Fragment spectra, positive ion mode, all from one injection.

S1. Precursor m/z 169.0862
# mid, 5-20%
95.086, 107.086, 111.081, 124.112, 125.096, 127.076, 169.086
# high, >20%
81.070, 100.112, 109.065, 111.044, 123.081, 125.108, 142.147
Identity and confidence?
Peaks explained: 123.081 C8H11O+, 111.044 C6H7O2+, 109.065 C7H9O+, 81.070 C6H9+. C9H13O3+; most likely C9H12O3 as [M+H]+. No structure assigned. It comes off at 141 s.
Structure candidates for C9H12O3 [M+H]+, most likely first: 3,5-dimethyl-5-(2-oxopropyl)furan-2-one, CC(=O)CC1(C)C=C(C)C(=O)O1 (0.08) | 3-methyl-2-(3-oxobutyl)-2H-furan-5-one, CC(=O)CCC1OC(=O)C=C1C (0.08) | CC(=O)CCC1=C(C)COC1=O (in silico) (0.06) | none of these (0.78)

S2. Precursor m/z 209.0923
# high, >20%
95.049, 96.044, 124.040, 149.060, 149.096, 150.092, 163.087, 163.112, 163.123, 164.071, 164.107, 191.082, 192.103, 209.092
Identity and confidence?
C10H13N2O3+; most likely C10H12N2O3 as [M+H]+. No structure assigned. It comes off at 136 s.
Structure candidates for C10H12N2O3 [M+H]+, most likely first: 4-(pyridine-2-carbonylamino)butanoic acid, O=C(O)CCCNC(=O)c1ccccn1 (0.08) | 2-(pyridine-2-carbonylamino)butanoic acid, CCC(NC(=O)c1ccccn1)C(=O)O (0.07) | none of these (0.85)

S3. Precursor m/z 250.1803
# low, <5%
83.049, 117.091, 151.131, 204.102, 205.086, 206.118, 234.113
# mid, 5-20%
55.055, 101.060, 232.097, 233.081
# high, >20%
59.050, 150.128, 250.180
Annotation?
Composition C15H24NO2+; not identified further. It comes off at 163 s.

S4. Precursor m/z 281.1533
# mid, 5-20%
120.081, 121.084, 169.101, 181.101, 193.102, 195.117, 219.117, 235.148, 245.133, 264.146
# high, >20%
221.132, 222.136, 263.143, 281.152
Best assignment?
Fragments: 263.143 C19H19O+, 221.132 C17H17+. The ion is best explained as C19H21O2+. It comes off at 183 s.

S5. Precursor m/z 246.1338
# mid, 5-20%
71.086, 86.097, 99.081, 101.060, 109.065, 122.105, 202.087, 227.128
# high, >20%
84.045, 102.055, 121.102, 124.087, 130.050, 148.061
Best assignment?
C11H20NO5+; most likely C11H19NO5 as [M+H]+. No structure assigned. It comes off at 164 s.
Structure candidates for C11H19NO5 [M+H]+, most likely first: Glu-C6:0, CCCCCC(=O)NC(CCC(=O)O)C(=O)O (0.30) | 2-(3-methylpentanoylamino)pentanedioic acid, CCC(C)CC(=O)NC(CCC(=O)O)C(=O)O (0.04) | none of these (0.66)

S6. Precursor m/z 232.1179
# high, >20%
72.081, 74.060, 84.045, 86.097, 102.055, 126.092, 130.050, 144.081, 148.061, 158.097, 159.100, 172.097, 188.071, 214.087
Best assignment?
Fragment formulas: 148.061 C5H10NO4+, 130.050 C5H8NO3+, 86.097 C5H12N+, 72.081 C4H10N+. C10H18NO5+; most likely C10H17NO5 as [M+H]+. No structure assigned. It comes off at 125 s.
Structure candidates for C10H17NO5 [M+H]+, most likely first: CC(C)CC(=O)NC(CCC(=O)O)C(=O)O (0.21) | Glu-C5:0, CCCCC(=O)NC(CCC(=O)O)C(=O)O (in silico) (0.05) | none of these (0.74)

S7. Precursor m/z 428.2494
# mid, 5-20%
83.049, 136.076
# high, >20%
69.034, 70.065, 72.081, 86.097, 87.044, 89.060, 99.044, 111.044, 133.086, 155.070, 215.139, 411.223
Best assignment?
Assigned ions: 411.223 C18H35O10+, 111.044 C6H7O2+, 89.060 C4H9O2+, 87.044 C4H7O2+. Composition C18H38NO10+; not identified further. It comes off at 143 s.

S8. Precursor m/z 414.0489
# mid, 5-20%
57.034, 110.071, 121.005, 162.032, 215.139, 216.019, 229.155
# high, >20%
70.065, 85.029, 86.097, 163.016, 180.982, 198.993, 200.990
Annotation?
Peaks explained: 216.019 C6H12Cl2NO3+, 198.993 C6H9Cl2O3+, 180.982 C6H7Cl2O2+, 163.016 C6H8ClO3+, 121.005 C4H6ClO2+, 85.029 C4H5O2+. Composition C12H23Cl3NO8+; not identified further. Likely class: Organooxygen compounds. It comes off at 144 s.

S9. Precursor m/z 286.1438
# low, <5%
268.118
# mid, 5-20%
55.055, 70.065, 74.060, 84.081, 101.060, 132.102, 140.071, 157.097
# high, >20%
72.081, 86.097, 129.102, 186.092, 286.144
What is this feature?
Composition C17H20NO3+; not identified further. It comes off at 135 s.

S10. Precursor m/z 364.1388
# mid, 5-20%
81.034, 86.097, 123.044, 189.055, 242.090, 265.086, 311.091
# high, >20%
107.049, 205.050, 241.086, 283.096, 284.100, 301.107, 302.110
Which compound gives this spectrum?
C18H22NO7+; most likely C18H18O7 as [M+NH4]+. No structure assigned. It comes off at 173 s.

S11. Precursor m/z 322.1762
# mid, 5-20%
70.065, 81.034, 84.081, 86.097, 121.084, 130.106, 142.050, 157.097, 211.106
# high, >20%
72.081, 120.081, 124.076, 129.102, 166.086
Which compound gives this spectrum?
C16H24N3O4+; most likely C16H23N3O4 as [M+H]+. No structure assigned. It comes off at 147 s.

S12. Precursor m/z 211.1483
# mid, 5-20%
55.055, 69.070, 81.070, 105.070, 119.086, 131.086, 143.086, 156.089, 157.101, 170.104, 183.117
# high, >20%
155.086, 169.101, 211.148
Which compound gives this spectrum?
Composition C16H19+; not identified further. It comes off at 182 s.

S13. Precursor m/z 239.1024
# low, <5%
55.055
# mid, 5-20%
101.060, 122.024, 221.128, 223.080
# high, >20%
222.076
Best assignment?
Peaks explained: 222.076 C11H12NO4+, 122.024 C6H4NO2+, 101.060 C5H9O2+, 55.055 C4H7+. Composition C11H15N2O4+; not identified further. It comes off at 139 s.

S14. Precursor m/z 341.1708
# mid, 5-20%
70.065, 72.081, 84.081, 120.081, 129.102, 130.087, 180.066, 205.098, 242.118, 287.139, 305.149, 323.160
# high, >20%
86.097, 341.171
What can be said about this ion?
Tentative composition C16H25N2O6+. It comes off at 132 s.

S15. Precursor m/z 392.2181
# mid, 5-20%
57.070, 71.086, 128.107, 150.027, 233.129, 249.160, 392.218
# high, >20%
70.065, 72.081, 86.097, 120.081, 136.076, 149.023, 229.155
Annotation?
C20H30N3O5+; most likely C20H29N3O5 as [M+H]+. No structure assigned. It comes off at 151 s.

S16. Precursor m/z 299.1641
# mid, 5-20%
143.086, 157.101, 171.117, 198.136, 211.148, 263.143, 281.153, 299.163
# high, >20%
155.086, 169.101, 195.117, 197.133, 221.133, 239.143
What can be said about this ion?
Composition C19H23O3+; not identified further. It comes off at 182 s.

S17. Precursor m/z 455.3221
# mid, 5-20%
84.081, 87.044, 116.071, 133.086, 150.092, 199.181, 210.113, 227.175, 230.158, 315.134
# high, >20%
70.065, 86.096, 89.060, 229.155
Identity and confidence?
C23H43N4O5+; most likely C23H42N4O5 as [M+H]+. No structure assigned. It comes off at 180 s.

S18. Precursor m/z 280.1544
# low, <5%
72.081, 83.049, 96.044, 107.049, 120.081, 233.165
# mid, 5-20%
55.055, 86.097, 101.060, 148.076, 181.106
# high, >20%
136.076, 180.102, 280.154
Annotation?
Tentative composition C15H22NO4+. It comes off at 132 s.

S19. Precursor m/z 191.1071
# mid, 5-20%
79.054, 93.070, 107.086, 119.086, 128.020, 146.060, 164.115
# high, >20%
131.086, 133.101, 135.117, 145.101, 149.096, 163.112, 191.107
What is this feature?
Composition C12H15O2+; not identified further. It comes off at 157 s.

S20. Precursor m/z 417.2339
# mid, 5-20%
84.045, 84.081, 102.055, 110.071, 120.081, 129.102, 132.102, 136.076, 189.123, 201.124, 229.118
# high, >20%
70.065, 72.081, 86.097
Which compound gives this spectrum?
C18H33N4O7+; most likely C18H32N4O7 as [M+H]+. No structure assigned. It comes off at 131 s.

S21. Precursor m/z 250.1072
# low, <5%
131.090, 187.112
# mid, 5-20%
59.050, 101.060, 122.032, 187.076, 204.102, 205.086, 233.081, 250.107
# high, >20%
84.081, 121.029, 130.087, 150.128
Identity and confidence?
C13H16NO4+; most likely C13H15NO4 as [M+H]+. No structure assigned. It comes off at 173 s.
Structure candidates for C13H15NO4 [M+H]+, most likely first: 1-(4-hydroxybenzoyl)piperidine-2-carboxylic acid, O=C(O)C1CCCCN1C(=O)c1ccc(O)cc1 (0.11) | 1-(4-hydroxybenzoyl)-2-methylpyrrolidine-2-carboxylic acid, CC1(C(=O)O)CCCN1C(=O)c1ccc(O)cc1 (0.05) | none of these (0.84)

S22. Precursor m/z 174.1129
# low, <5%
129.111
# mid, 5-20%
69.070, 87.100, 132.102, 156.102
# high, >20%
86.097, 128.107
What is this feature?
The precursor loses CH2O2 (formic acid (or H2O + CO)) to 128.107. Diagnostic: 86.097 leucine/isoleucine immonium. Level 2: N-acetyl-l-leucine | C8H15NO3 | [M+H]+ | CC(C)CC(NC(C)=O)C(=O)O Could also be N-Acetyl-D-allo-isoleucine (CCC(C)C(NC(C)=O)C(=O)O). It comes off at 140 s.

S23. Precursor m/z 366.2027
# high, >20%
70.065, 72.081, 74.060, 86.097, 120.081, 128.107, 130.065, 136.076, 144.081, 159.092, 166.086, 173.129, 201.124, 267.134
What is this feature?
Fragments: 173.129 C8H17N2O2+, 159.092 C10H11N2+, 136.076 C8H10NO+, 128.107 C7H14NO+, 120.081 C8H10N+, 72.081 C4H10N+. C18H28N3O5+; most likely C18H27N3O5 as [M+H]+. No structure assigned. It comes off at 148 s.
Structure candidates for C18H27N3O5 [M+H]+, most likely first: Val-Thr-Phe, CC(C)C(N)C(=O)NC(C(=O)NC(Cc1ccccc1)C(=O)O)C(C)O (0.48) | Thr-Val-Phe, CC(C)C(NC(=O)C(N)C(C)O)C(=O)NC(Cc1ccccc1)C(=O)O (0.04) | none of these (0.48)

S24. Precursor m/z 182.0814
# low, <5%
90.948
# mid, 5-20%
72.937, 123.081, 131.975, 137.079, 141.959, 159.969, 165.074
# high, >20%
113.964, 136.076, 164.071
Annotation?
C9H12NO3+; most likely C9H11NO3 as [M+H]+. No structure assigned. It comes off at 176 s.

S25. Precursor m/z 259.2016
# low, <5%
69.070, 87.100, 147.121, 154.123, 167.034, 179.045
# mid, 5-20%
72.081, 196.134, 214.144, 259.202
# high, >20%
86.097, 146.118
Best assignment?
C13H27N2O3+; most likely C13H26N2O3 as [M+H]+. No structure assigned. Likely class: Carboxylic acids and derivatives. It comes off at 170 s.

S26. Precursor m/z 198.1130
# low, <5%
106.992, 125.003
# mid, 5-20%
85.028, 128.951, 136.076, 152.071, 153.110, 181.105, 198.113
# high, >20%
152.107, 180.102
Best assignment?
Composition C10H16NO3+; not identified further. It comes off at 142 s.

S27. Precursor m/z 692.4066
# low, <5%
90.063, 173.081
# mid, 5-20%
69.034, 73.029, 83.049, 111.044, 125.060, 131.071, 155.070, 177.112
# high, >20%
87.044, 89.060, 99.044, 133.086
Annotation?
Peaks explained: 155.070 C8H11O3+, 133.086 C6H13O3+, 111.044 C6H7O2+, 99.044 C5H7O2+, 89.060 C4H9O2+, 87.044 C4H7O2+. C30H62NO16+; most likely C30H58O16 as [M+NH4]+. No structure assigned. It comes off at 170 s.

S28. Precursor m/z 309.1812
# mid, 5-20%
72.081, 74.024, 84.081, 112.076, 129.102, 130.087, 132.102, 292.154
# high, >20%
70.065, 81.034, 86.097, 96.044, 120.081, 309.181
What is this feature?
Peaks explained: 130.087 C6H12NO2+, 120.081 C8H10N+, 96.044 C5H6NO+, 86.097 C5H12N+, 81.034 C5H5O+, 70.065 C4H8N+. Tentative composition C16H25N2O4+. Likely class: Carboxylic acids and derivatives. It comes off at 155 s.

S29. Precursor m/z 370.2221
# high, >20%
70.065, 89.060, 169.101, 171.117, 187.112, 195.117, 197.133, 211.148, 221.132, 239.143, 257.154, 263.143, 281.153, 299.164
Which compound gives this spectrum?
Composition C19H32NO6+; not identified further. It comes off at 183 s.

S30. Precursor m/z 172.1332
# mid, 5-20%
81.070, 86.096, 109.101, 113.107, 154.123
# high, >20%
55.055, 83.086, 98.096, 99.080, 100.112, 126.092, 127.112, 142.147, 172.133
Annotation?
Main product ions: 126.092 C7H12NO+, 98.096 C6H12N+, 83.086 C6H11+. C9H18NO2+; most likely C9H17NO2 as [M+H]+. No structure assigned. It comes off at 184 s.

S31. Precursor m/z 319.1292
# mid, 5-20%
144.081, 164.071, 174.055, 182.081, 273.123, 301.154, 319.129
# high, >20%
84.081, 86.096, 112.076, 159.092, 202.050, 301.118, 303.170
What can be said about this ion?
Peaks explained: 301.118 C16H17N2O4+, 112.076 C6H10NO+. Tentative composition C16H19N2O5+. It comes off at 159 s.

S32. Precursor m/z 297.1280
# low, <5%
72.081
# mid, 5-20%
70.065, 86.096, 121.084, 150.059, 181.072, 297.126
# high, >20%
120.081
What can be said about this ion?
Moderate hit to H-Phe-Met-OH, CSCCC(NC(=O)C(N)Cc1ccccc1)C(=O)O; C14H20N2O3S as [M+H]+. The formula is firmer than the structure. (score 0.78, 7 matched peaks). It comes off at 133 s.

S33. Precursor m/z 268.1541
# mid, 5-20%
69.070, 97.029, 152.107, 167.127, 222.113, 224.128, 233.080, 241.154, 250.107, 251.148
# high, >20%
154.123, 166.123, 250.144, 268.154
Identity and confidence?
Fragments: 250.144 C14H20NO3+, 166.123 C10H16NO+. C14H22NO4+; most likely C14H21NO4 as [M+H]+. No structure assigned. It comes off at 180 s.

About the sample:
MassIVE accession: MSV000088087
